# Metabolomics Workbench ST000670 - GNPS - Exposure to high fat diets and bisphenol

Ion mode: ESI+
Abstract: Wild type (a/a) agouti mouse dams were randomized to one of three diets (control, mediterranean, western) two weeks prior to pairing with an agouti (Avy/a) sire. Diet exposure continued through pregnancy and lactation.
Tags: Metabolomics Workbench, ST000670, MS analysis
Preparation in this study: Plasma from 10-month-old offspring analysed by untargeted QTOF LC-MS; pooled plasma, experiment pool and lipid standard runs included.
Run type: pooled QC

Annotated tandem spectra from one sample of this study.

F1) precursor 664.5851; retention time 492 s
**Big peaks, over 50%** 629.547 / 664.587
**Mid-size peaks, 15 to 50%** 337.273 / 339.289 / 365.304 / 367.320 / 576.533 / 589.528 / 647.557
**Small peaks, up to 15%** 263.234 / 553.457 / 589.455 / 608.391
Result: Composition C41H78NO5+; not identified further.
Peaks: m/z 664.587 C41H78NO5+ (precursor); m/z 647.557 C41H75O5+ loss of NH3; m/z 629.547 C41H73O4+ loss of H2O + NH3; m/z 576.533 C37H70NO3+ loss of C4H8O2; m/z 367.320 C23H43O3+; m/z 365.304 C23H41O3+; m/z 339.289 C21H39O3+; m/z 337.273 C21H37O3+

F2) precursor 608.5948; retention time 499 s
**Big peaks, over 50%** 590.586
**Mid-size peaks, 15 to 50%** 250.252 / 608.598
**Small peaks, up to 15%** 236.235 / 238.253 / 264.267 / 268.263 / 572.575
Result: Composition C39H78NO3+; not identified further.
Peaks: m/z 608.598 C39H78NO3+ (precursor); m/z 590.586 C39H76NO2+ loss of H2O; m/z 572.575 C39H74NO+ loss of 2 H2O; m/z 268.263 C17H34NO+; m/z 264.267 C18H34N+; m/z 250.252 C17H32N+

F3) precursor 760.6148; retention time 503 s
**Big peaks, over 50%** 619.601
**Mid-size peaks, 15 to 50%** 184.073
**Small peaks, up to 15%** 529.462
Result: Composition C43H87NO7P+; not identified further. Likely class: Glycerophospholipids.
Peaks: m/z 619.601 C41H79O3+ loss of C2H8NO4P; m/z 184.073 C5H15NO4P+

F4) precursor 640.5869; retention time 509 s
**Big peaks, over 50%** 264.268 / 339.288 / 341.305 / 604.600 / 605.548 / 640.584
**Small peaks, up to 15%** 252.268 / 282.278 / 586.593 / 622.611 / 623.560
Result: Composition C39H78NO5+; not identified further.
Peaks: m/z 640.584 C39H78NO5+ (precursor); m/z 623.560 C39H75O5+ loss of NH3; m/z 605.548 C39H73O4+ loss of H2O + NH3; m/z 341.305 C21H41O3+; m/z 339.288 C21H39O3+; m/z 282.278 C18H36NO+; m/z 264.268 C18H34N+; m/z 252.268 C17H34N+

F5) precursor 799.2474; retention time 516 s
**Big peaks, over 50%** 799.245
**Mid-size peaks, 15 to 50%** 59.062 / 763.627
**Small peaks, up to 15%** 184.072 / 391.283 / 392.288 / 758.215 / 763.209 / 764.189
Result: No confident match or formula.

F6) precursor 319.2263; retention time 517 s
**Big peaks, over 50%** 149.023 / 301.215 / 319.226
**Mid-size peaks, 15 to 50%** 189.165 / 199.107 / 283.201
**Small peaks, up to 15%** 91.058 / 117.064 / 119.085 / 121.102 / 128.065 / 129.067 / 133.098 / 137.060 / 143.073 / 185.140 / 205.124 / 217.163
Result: Composition C20H31O3+; not identified further.
Ranked candidates for C20H30O3 [M+H]+: Galanolactone, CC1(C)CCCC2(C)C1CCC1(CO1)C2CC=C1CCOC1=O (13%); Aframodial, CC1(C)CCCC2(C)C1CCC1(CO1)C2CC=C(C=O)CC=O (3%); other (84%)
Peaks: m/z 319.226 C20H31O3+ (precursor); m/z 301.215 C20H29O2+ loss of H2O; m/z 189.165 C14H21+ loss of C6H10O3; m/z 149.023 C8H5O3+ loss of C12H26; m/z 137.060 C8H9O2+ loss of C12H22O; m/z 121.102 C9H13+ loss of C11H18O3; m/z 119.085 C9H11+

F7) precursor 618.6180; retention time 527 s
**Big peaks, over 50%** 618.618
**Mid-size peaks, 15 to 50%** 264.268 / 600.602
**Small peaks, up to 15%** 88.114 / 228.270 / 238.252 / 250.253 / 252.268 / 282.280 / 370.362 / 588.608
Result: Composition C41H80NO2+; not identified further. Likely class: Sphingolipids.
Peaks: m/z 618.618 C41H80NO2+ (precursor); m/z 588.608 C40H78NO+ loss of CH2O; m/z 282.280 C18H36NO+; m/z 264.268 C18H34N+; m/z 252.268 C17H34N+; m/z 250.253 C17H32N+; m/z 238.252 C16H32N+; m/z 228.270 C15H34N+

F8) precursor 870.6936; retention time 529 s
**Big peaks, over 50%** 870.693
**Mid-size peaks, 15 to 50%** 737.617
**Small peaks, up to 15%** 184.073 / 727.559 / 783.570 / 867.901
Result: [M+H]+ of PC 42:2, C50H96NO8P.
Peaks: m/z 870.693 C50H97NO8P+ (precursor); m/z 737.617 C45H86O5P+ loss of C5H11NO3; m/z 727.559 C42H80O7P+ loss of C8H17NO; m/z 184.073 C5H15NO4P+
